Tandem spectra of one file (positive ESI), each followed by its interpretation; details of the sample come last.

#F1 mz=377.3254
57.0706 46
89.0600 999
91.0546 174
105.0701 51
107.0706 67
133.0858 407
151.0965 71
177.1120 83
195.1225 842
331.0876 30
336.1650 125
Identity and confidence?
C21H45O5+; most likely C21H44O5 as [M+H]+. No structure assigned. Estimated probability 0.99. Retention time: 355 s.
Annotated peaks: 57.0706 C4H9+; 91.0546 C7H7+; 105.0701 C8H9+; 107.0706 C4H11O3+; 151.0965 C6H15O4+; 195.1225 C8H19O5+
Ranked candidates for C21H44O5 [M+H]+: 2-[2-[2-(2-tridecoxyethoxy)ethoxy]ethoxy]ethanol, CCCCCCCCCCCCCOCCOCCOCCOCCO 0.30; something else 0.70

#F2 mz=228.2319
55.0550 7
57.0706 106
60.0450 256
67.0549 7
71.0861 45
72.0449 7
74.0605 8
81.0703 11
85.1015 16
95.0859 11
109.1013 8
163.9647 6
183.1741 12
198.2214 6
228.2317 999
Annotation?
C14H30NO+; most likely C14H29NO as [M+H]+. No structure assigned. Estimated probability 0.91. Retention time: 356 s.
Annotated peaks: 57.0706 C4H9+; 60.0450 C2H6NO+; 71.0861 C5H11+; 81.0703 C6H9+; 85.1015 C6H13+; 95.0859 C7H11+; 183.1741 C12H23O+ (loss of C2H7N); 228.2317 C14H30NO+ precursor
Ranked candidates for C14H29NO [M+H]+: N-dodecylacetamide, CCCCCCCCCCCCNC(C)=O 0.29; something else 0.71

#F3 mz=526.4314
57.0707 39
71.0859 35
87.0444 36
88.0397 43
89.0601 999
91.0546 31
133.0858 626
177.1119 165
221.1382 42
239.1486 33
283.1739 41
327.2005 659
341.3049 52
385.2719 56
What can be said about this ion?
C27H60NO8+; most likely C27H56O8 as [M+NH4]+. No structure assigned. Estimated probability 0.98. Retention time: 356 s.
Annotated peaks: 327.2005 C14H31O8+
Ranked candidates for C27H56O8 [M+NH4]+: CCCCCCCCCCCCCOCCOCCOCCOCCOCCOCCOCCO 0.19; CCCCCCCCCCCC(C)OCCOCCOCCOCCOCCOCCOCCO (in silico) 0.10; something else 0.71

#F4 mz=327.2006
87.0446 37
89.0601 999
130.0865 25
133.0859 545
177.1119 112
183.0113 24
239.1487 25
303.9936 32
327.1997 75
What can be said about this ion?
Composition C14H31O8+; not identified further. Estimated probability 1.00. Retention time: 357 s.
Annotated peaks: 89.0601 C4H9O2+; 327.1997 C14H31O8+ precursor

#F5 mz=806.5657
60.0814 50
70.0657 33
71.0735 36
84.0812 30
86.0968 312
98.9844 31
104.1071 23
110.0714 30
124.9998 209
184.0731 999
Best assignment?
Lipid: PC 38:6 (C46H80NO8P, [M+H]+). Only the total of carbons and double bonds is known. Retention time: 357 s.
Annotated peaks: 60.0814 C3H10N+; 86.0968 C5H12N+; 124.9998 C2H6O4P+; 184.0731 C5H15NO4P+

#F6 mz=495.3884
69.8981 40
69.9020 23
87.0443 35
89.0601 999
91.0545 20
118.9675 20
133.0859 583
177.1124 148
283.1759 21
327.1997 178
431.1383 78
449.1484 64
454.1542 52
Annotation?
C26H55O8+; most likely C26H54O8 as [M+H]+. No structure assigned. Likely class: Organooxygen compounds. Estimated probability 0.97. Retention time: 358 s.
Annotated peaks: 89.0601 C4H9O2+
Ranked candidates for C26H54O8 [M+H]+: Dodecylheptaglycol, CCCCCCCCCCCCOCCOCCOCCOCCOCCOCCOCCO 0.27; CCCCCCCC(CCCC)OCCOCCOCCOCCOCCOCCOCCO 0.04; CCCCCCCCCCC(C)OCCOCCOCCOCCOCCOCCOCCO (in silico) 0.03; something else 0.66

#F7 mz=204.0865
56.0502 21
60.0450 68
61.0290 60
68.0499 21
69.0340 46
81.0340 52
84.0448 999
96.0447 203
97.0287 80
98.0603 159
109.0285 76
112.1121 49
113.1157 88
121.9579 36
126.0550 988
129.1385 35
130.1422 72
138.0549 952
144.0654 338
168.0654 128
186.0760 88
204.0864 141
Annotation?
Level 2: N-acetylglucosamine | C8H15NO6 | [M+H-H2O]+ | CC(O)=NC1C(O)OC(CO)C(O)C1O Alternative with the same formula: N-Acetyl-D-Mannosamine (CC(=O)NC(C=O)C(O)C(O)C(O)CO). Retention time: 359 s.
Annotated peaks: 56.0502 C3H6N+; 60.0450 C2H6NO+; 61.0290 C2H5O2+; 68.0499 C4H6N+; 84.0448 C4H6NO+; 96.0447 C5H6NO+; 97.0287 C5H5O2+; 98.0603 C5H8NO+; 109.0285 C6H5O2+ (loss of C2H9NO3); 126.0550 C6H8NO2+ (loss of C2H6O3); 138.0549 C7H8NO2+ (loss of CH6O3); 144.0654 C6H10NO3+ (loss of C2H4O2); 168.0654 C8H10NO3+ (loss of 2 H2O); 186.0760 C8H12NO4+ (loss of H2O); 204.0864 C8H14NO5+ precursor

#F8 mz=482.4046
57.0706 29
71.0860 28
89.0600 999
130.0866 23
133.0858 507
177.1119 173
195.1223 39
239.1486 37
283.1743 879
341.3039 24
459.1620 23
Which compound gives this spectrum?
C25H56NO7+; most likely C25H52O7 as [M+NH4]+. No structure assigned. Estimated probability 0.92. Retention time: 360 s.
Annotated peaks: 283.1743 C12H27O7+
Ranked candidates for C25H52O7 [M+NH4]+: CCCCCCCCCCCCCOCCOCCOCCOCCOCCOCCO 0.28; CCCCCCCCCCCC(C)OCCOCCOCCOCCOCCOCCO (in silico) 0.06; something else 0.66

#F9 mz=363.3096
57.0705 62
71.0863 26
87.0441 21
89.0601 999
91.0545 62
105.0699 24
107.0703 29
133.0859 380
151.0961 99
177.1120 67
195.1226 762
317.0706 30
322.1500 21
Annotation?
C20H43O5+; most likely C20H42O5 as [M+H]+. No structure assigned. Estimated probability 0.98. Retention time: 361 s.
Annotated peaks: 57.0705 C4H9+; 91.0545 C7H7+; 151.0961 C6H15O4+; 195.1226 C8H19O5+
Ranked candidates for C20H42O5 [M+H]+: 3,6,9,12-Tetraoxatetracosan-1-ol, CCCCCCCCCCCCOCCOCCOCCOCCO 0.30; 2-[2-[2-(2-dodecan-2-yloxyethoxy)ethoxy]ethoxy]ethanol, CCCCCCCCCCC(C)OCCOCCOCCOCCO 0.08; something else 0.62

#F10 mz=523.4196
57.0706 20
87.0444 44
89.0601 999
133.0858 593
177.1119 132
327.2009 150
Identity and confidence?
C28H59O8+; most likely C28H58O8 as [M+H]+. No structure assigned. Estimated probability 0.96. Retention time: 361 s.
Annotated peaks: 87.0444 C4H7O2+; 327.2009 C14H31O8+
Ranked candidates for C28H58O8 [M+H]+: CCCCCCCCCCCCCCOCCOCCOCCOCCOCCOCCOCCO 0.40; CCCCCCCCCCCCC(C)OCCOCCOCCOCCOCCOCCOCCO (in silico) 0.04; something else 0.56

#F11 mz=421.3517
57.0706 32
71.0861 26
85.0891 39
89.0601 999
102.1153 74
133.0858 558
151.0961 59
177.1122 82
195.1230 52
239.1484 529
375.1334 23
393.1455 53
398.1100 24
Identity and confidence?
C23H49O6+; most likely C23H48O6 as [M+H]+. No structure assigned. Estimated probability 0.98. Retention time: 362 s.
Annotated peaks: 151.0961 C6H15O4+; 195.1230 C8H19O5+; 239.1484 C10H23O6+
Ranked candidates for C23H48O6 [M+H]+: 2-[2-[2-[2-(2-tridecoxyethoxy)ethoxy]ethoxy]ethoxy]ethanol, CCCCCCCCCCCCCOCCOCCOCCOCCOCCO 0.11; CCCCCCCCCCCC(C)OCCOCCOCCOCCOCCO (in silico) 0.04; something else 0.85

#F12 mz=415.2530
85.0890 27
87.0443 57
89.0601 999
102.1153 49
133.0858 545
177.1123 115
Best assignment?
Nonaethylene glycol, OCCOCCOCCOCCOCCOCCOCCOCCOCCO or a close isomer (C18H38O10, [M+H]+). Likely class: Organooxygen compounds. Estimated probability 0.93. Retention time: 362 s.
Annotated peaks: 87.0443 C4H7O2+; 89.0601 C4H9O2+
Ranked candidates for C18H38O10 [M+H]+: Nonaethylene glycol, OCCOCCOCCOCCOCCOCCOCCOCCOCCO 0.46; something else 0.54

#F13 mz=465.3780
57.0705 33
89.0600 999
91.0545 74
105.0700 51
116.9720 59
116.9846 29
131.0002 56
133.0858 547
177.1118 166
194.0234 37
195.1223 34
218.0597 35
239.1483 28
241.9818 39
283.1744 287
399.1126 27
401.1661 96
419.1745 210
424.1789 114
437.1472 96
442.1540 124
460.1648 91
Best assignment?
C25H53O7+; most likely C25H52O7 as [M+H]+. No structure assigned. Estimated probability 0.93. Retention time: 362 s.
Annotated peaks: 91.0545 C7H7+; 105.0700 C8H9+; 283.1744 C12H27O7+
Ranked candidates for C25H52O7 [M+H]+: CCCCCCCCCCCCCOCCOCCOCCOCCOCCOCCO 0.18; CCCCCCCCCCCC(C)OCCOCCOCCOCCOCCOCCO (in silico) 0.09; something else 0.73

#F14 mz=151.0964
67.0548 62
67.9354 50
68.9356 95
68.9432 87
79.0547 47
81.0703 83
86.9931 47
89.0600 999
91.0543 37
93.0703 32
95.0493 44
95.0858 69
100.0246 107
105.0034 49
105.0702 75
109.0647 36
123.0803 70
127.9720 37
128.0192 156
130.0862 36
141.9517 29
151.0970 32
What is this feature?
Composition C6H15O4+; not identified further. May be an in-source fragment. Estimated probability 1.00. Retention time: 363 s.
Annotated peaks: 67.0548 C5H7+ (loss of CH8O4); 79.0547 C6H7+ (loss of H8O4); 89.0600 C4H9O2+ (loss of C2H6O2); 151.0970 C6H15O4+ precursor

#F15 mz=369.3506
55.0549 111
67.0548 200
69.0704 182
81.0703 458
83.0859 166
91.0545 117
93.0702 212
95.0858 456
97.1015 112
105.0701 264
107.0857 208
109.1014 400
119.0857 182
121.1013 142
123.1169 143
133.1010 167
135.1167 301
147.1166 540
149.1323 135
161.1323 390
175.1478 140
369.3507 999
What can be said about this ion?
Composition C27H45+; not identified further. Estimated probability 1.00. Retention time: 364 s.
Annotated peaks: 55.0549 C4H7+; 67.0548 C5H7+; 69.0704 C5H9+; 81.0703 C6H9+; 83.0859 C6H11+; 91.0545 C7H7+; 93.0702 C7H9+; 95.0858 C7H11+; 97.1015 C7H13+; 105.0701 C8H9+; 107.0857 C8H11+; 109.1014 C8H13+; 119.0857 C9H11+; 121.1013 C9H13+; 123.1169 C9H15+; 135.1167 C10H15+; 147.1166 C11H15+; 149.1323 C11H17+; 161.1323 C12H17+; 175.1478 C13H19+; 369.3507 C27H45+ precursor

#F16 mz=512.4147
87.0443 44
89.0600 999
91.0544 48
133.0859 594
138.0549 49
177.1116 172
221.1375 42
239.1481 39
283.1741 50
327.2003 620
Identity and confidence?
C26H58NO8+; most likely C26H54O8 as [M+NH4]+. No structure assigned. Likely class: Organooxygen compounds. Estimated probability 0.95. Retention time: 364 s.
Annotated peaks: 87.0443 C4H7O2+; 89.0600 C4H9O2+; 91.0544 C7H7+
Ranked candidates for C26H54O8 [M+NH4]+: Dodecylheptaglycol, CCCCCCCCCCCCOCCOCCOCCOCCOCCOCCOCCO 0.30; CCCCCCCCCCC(C)OCCOCCOCCOCCOCCOCCOCCO (in silico) 0.05; something else 0.65

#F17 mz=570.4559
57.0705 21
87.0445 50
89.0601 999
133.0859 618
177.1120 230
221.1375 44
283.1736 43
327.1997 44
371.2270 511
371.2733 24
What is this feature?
C29H64NO9+; most likely C29H60O9 as [M+NH4]+. No structure assigned. Estimated probability 0.96. Retention time: 364 s.
Annotated peaks: 87.0445 C4H7O2+; 89.0601 C4H9O2+; 371.2270 C16H35O9+
Ranked candidates for C29H60O9 [M+NH4]+: CCCCCCCCCCCC(C)OCCOCCOCCOCCOCCOCCOCCOCCO 0.26; CCCCCCCCCCCCCOCCOCCOCCOCCOCCOCCOCCOCCO 0.14; CCCCCCCCCCC(CC)OCCOCCOCCOCCOCCOCCOCCOCCO (in silico) 0.04; CCCCCCC(CCCCCC)OCCOCCOCCOCCOCCOCCOCCOCCO (in silico) 0.03; something else 0.53

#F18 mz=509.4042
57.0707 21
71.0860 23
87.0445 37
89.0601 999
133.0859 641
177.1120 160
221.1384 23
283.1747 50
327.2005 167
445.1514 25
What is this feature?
C27H57O8+; most likely C27H56O8 as [M+H]+. No structure assigned. Likely class: Organooxygen compounds. Estimated probability 0.97. Retention time: 364 s.
Annotated peaks: 283.1747 C12H27O7+; 327.2005 C14H31O8+
Ranked candidates for C27H56O8 [M+H]+: CCCCCCCCCCCCCOCCOCCOCCOCCOCCOCCOCCO 0.17; CCCCCCCCCCCC(C)OCCOCCOCCOCCOCCOCCOCCO (in silico) 0.08; CC(C)CCCCCCCCCCOCCOCCOCCOCCOCCOCCOCCO 0.04; something else 0.71

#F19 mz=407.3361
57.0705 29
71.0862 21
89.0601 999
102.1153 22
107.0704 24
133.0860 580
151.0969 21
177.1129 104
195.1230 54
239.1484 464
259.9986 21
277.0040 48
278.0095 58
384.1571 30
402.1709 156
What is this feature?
[M+H]+ of C22H46O6. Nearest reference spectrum Laureth-5, CCCCCCCCCCCCOCCOCCOCCOCCOCCO; the fit is partial, so an isomer is as likely. Chain isomers are possible. Retention time: 365 s.
Annotated peaks: 57.0705 C4H9+; 71.0862 C5H11+; 151.0969 C6H15O4+; 195.1230 C8H19O5+; 239.1484 C10H23O6+

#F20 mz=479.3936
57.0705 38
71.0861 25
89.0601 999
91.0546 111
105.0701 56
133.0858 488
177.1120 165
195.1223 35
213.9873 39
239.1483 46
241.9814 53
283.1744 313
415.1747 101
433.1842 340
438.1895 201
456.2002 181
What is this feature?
C26H55O7+; most likely C26H54O7 as [M+H]+. No structure assigned. Estimated probability 0.91. Retention time: 366 s.
Annotated peaks: 91.0546 C7H7+; 105.0701 C8H9+; 239.1483 C10H23O6+; 283.1744 C12H27O7+
Ranked candidates for C26H54O7 [M+H]+: 3,6,9,12,15,18-Hexaoxadotriacontan-1-ol, CCCCCCCCCCCCCCOCCOCCOCCOCCOCCOCCO 0.41; something else 0.59

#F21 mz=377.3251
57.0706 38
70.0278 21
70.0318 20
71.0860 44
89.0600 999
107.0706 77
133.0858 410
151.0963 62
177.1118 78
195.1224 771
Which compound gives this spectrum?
C21H45O5+; most likely C21H44O5 as [M+H]+. No structure assigned. Estimated probability 0.98. Retention time: 366 s.
Annotated peaks: 71.0860 C5H11+; 107.0706 C4H11O3+; 151.0963 C6H15O4+; 195.1224 C8H19O5+
Ranked candidates for C21H44O5 [M+H]+: 2-[2-[2-(2-tridecoxyethoxy)ethoxy]ethoxy]ethanol, CCCCCCCCCCCCCOCCOCCOCCOCCO 0.46; 2-[2-[2-[2-(11-methyldodecoxy)ethoxy]ethoxy]ethoxy]ethanol, CC(C)CCCCCCCCCCOCCOCCOCCOCCO 0.03; something else 0.51

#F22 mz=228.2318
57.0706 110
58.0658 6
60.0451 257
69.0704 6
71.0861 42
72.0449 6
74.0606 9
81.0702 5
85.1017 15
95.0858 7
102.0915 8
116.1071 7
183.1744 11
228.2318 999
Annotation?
C14H30NO+; most likely C14H29NO as [M+H]+. No structure assigned. Estimated probability 0.92. Retention time: 367 s.
Annotated peaks: 57.0706 C4H9+; 60.0451 C2H6NO+; 71.0861 C5H11+; 85.1017 C6H13+; 183.1744 C12H23O+ (loss of C2H7N); 228.2318 C14H30NO+ precursor
Ranked candidates for C14H29NO [M+H]+: N-dodecylacetamide, CCCCCCCCCCCCNC(C)=O 0.29; something else 0.71

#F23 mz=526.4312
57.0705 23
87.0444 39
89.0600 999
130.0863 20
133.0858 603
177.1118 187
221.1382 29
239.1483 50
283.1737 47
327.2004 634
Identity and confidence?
C27H60NO8+; most likely C27H56O8 as [M+NH4]+. No structure assigned. Estimated probability 0.99. Retention time: 367 s.
Annotated peaks: 239.1483 C10H23O6+; 327.2004 C14H31O8+
Ranked candidates for C27H56O8 [M+NH4]+: CCCCCCCCCCCCCOCCOCCOCCOCCOCCOCCOCCO 0.19; CCCCCCCCCCCC(C)OCCOCCOCCOCCOCCOCCOCCO (in silico) 0.10; something else 0.71

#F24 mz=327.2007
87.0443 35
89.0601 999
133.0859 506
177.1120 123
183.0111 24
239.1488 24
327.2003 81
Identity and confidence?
Composition C14H31O8+; not identified further. Estimated probability 1.00. Retention time: 367 s.
Annotated peaks: 89.0601 C4H9O2+; 327.2003 C14H31O8+ precursor

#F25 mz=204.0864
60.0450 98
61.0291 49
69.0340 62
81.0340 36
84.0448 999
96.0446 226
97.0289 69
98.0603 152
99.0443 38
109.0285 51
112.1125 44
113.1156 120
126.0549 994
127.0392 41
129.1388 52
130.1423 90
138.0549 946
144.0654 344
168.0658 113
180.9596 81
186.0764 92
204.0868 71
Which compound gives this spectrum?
N-acetylglucosamine, C8H15NO6, [M+H-H2O]+, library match (level 2). SMILES CC(O)=NC1C(O)OC(CO)C(O)C1O Could also be N-Acetyl-D-Mannosamine (CC(=O)NC(C=O)C(O)C(O)C(O)CO). Retention time: 370 s.
Annotated peaks: 60.0450 C2H6NO+; 61.0291 C2H5O2+; 69.0340 C4H5O+; 81.0340 C5H5O+; 84.0448 C4H6NO+; 96.0446 C5H6NO+; 97.0289 C5H5O2+; 98.0603 C5H8NO+; 99.0443 C5H7O2+; 109.0285 C6H5O2+ (loss of C2H9NO3); 126.0549 C6H8NO2+ (loss of C2H6O3); 127.0392 C6H7O3+ (loss of C2H7NO2); 138.0549 C7H8NO2+ (loss of CH6O3); 144.0654 C6H10NO3+ (loss of C2H4O2); 168.0658 C8H10NO3+ (loss of 2 H2O); 186.0764 C8H12NO4+ (loss of H2O); 204.0868 C8H14NO5+ precursor

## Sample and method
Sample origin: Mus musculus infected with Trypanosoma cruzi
Mass spectrometer: q-exactive plus
Sample: material: left ventricle, outer wall; health: chronic Chagas disease; treatment: Trypanosoma cruzi infection
Project: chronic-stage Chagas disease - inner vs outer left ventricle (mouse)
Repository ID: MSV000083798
